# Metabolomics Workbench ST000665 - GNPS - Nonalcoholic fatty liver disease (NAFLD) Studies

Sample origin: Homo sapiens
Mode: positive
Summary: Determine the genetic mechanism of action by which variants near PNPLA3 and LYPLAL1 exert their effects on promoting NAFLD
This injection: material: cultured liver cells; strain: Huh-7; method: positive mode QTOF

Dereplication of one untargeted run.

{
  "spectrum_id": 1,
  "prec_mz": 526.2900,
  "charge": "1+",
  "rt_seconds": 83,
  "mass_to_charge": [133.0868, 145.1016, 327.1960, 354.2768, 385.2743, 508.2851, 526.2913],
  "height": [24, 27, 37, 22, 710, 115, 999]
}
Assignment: LPE 22:6, C27H44NO7P, [M+H]+; lysophosphatidylethanolamine by its class-specific fragments.

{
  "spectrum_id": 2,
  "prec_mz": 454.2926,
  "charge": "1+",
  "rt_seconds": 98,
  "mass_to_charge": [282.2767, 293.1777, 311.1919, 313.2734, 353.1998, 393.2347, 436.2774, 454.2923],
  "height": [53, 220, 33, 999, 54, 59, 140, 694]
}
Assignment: Lipid: LPE 16:0 (C21H44NO7P, [M+H]+). Branching and the place of the chain on the backbone are not determined.

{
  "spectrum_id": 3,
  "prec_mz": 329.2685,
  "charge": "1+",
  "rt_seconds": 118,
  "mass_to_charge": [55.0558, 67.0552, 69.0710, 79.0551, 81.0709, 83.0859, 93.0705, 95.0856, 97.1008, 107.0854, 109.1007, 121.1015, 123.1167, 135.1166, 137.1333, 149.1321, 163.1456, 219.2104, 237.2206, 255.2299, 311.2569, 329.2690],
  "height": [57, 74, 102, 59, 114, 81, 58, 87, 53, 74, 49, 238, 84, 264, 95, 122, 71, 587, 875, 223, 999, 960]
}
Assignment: Ion formula C19H37O4+; adduct and structure open. Class: Glycerolipids. (p = 1.00)

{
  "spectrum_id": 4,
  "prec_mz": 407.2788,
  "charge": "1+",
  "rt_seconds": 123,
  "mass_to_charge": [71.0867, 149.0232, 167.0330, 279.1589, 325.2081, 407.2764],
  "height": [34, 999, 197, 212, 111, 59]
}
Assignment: Assigned ions: 279.1589 C16H23O4+, 149.0232 C8H5O3+. Ion C24H39O5+, likely [M+H]+ of C24H38O5; structure open. (p = 0.98)

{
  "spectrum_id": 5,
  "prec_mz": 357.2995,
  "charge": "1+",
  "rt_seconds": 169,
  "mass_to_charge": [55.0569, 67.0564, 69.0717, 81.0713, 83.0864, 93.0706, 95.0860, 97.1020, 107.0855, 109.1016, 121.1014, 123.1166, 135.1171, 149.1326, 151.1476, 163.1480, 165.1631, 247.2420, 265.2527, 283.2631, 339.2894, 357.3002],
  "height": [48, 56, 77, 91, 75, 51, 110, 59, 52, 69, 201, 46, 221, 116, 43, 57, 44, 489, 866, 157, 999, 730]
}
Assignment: C21H40O4, seen as [M+H]+: MG 18:1. Class: monoacylglycerol.

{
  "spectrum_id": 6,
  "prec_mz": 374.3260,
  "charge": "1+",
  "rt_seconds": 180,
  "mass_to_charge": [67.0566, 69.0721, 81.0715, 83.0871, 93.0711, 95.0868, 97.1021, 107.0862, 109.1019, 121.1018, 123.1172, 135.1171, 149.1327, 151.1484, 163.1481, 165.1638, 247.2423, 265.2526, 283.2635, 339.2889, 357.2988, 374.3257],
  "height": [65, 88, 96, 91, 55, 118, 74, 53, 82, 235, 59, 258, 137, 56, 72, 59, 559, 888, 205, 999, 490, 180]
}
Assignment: Lipid MG 18:1 (C21H40O4, [M+NH4]+); chains and positions are not fixed. (p = 0.90)

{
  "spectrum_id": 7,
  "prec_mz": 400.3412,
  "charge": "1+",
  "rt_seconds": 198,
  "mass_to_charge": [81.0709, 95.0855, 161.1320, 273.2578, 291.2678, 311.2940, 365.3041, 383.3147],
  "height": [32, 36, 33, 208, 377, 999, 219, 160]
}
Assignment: Ion formula C23H46NO4+; adduct and structure open. (p = 1.00)

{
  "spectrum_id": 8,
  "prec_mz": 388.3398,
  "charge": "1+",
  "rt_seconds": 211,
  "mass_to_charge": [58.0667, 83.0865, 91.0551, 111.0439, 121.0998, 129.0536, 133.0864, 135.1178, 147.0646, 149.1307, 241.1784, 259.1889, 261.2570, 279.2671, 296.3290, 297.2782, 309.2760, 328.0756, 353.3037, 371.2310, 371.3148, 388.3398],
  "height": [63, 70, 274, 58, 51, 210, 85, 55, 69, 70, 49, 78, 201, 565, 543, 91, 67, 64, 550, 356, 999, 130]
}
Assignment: Precursor ion composition C22H46NO4+; no structure assigned.

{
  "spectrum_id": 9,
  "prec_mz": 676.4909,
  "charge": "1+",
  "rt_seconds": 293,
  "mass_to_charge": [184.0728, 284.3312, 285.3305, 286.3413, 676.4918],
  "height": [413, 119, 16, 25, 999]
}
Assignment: Main product ions: 284.3312 C19H42N+, 184.0728 C5H15NO4P+. PC 28:1, C36H70NO8P, [M+H]+; phosphatidylcholine by its class-specific fragments.

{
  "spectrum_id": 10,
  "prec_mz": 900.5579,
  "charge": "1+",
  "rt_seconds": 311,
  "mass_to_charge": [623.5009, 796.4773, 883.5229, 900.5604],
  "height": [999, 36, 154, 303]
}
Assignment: PI 38:6, C47H79O13P, [M+NH4]+; phosphatidylinositol by its class-specific fragments.

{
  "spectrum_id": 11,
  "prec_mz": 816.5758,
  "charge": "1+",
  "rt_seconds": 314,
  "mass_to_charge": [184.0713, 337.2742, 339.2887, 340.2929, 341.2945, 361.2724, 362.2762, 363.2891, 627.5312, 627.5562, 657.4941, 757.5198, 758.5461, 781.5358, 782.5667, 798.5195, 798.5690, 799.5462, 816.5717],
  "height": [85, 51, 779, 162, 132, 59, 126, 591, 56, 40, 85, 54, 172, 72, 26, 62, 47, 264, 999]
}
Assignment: Main product ions: 799.5462 C44H80O10P+, 363.2891 C23H39O3+, 339.2887 C21H39O3+. Ion C44H83NO10P+, likely [M+NH4]+ of C44H79O10P; structure open. Class: Glycerophospholipids. (p = 0.90)

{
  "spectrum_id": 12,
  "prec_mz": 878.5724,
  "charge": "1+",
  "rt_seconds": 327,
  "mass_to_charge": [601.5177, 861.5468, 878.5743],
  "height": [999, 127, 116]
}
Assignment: Fragments are those of a phosphatidylinositol. Mass fits PI 36:3, C45H81O13P, as [M+NH4]+.

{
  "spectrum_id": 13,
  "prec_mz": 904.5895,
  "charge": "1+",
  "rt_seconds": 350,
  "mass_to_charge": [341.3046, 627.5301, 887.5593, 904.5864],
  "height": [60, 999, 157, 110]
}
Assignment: [M+NH4]+ of PI 38:4, C47H83O13P (rule-based lipid annotation).

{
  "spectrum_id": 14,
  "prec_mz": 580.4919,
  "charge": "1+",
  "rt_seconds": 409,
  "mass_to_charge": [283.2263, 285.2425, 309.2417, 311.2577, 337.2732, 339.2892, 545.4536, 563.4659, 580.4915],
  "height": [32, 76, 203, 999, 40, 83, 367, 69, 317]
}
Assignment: Assigned ions: 563.4659 C35H63O5+, 545.4536 C35H61O4+, 339.2892 C21H39O3+, 311.2577 C19H35O3+, 309.2417 C19H33O3+, 285.2425 C17H33O3+. Head-group and chain ions give diacylglycerol: DG 16:1_16:2, C35H62O5, [M+NH4]+.

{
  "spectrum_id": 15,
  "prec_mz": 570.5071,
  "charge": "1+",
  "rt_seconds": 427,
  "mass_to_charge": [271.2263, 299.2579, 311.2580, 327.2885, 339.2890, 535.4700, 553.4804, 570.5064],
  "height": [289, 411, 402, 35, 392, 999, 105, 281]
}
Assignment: DG 31:1, C34H64O5, [M+NH4]+; diacylglycerol by its class-specific fragments.

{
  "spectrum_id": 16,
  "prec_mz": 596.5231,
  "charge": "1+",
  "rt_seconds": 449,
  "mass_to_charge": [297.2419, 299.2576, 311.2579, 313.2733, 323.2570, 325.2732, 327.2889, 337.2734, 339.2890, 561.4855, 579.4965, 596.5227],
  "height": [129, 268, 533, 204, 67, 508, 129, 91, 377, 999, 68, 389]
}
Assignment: Fragments are those of a diacylglycerol. Mass fits DG 33:2, C36H66O5, as [M+NH4]+.

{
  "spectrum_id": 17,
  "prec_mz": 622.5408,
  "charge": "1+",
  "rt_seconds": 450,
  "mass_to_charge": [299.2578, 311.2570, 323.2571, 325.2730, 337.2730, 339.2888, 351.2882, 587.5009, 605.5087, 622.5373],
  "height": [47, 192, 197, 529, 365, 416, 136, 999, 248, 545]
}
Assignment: Peaks explained: 587.5009 C38H67O4+, 325.2730 C20H37O3+. diacylglycerol; DG 35:3; C38H68O5; [M+NH4]+.

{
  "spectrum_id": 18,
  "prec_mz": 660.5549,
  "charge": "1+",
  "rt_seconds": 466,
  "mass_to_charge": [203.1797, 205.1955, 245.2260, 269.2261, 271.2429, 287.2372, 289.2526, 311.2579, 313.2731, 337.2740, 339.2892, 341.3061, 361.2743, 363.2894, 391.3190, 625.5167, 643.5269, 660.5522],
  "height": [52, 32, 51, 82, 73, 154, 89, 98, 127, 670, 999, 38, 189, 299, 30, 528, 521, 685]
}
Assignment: diacylglycerol; DG 38:5; C41H70O5; [M+NH4]+.

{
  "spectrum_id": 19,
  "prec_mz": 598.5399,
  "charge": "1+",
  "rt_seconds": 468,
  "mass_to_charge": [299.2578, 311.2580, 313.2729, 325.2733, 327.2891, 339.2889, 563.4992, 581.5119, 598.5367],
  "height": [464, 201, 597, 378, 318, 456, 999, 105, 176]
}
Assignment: Main product ions: 563.4992 C36H67O4+, 313.2729 C19H37O3+, 299.2578 C18H35O3+. Fragments are those of a diacylglycerol. Mass fits DG 33:1, C36H68O5, as [M+NH4]+.

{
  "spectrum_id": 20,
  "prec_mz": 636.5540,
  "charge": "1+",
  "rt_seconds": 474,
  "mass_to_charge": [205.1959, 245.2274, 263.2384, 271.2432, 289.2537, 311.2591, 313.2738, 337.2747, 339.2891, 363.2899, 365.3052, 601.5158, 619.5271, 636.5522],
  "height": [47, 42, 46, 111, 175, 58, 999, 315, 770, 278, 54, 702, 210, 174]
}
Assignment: Lipid: DG 36:3 (C39H70O5, [M+NH4]+).

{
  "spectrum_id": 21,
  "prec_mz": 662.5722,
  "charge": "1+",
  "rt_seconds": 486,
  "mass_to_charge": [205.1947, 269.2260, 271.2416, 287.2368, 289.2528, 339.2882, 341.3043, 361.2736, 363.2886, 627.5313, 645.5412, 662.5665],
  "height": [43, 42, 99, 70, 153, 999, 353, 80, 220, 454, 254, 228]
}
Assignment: Fragments: 627.5313 C41H71O4+, 339.2882 C21H39O3+. diacylglycerol; DG 38:4; C41H72O5; [M+NH4]+.

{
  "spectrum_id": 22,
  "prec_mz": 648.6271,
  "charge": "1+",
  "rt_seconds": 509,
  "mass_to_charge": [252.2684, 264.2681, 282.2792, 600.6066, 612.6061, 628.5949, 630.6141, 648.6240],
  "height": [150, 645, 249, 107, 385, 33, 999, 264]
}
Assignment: Fragment formulas: 630.6141 C42H80NO2+, 264.2681 C18H34N+. [M+H]+ of Cer 18:1;O2/24:1, C42H81NO3 (rule-based lipid annotation).
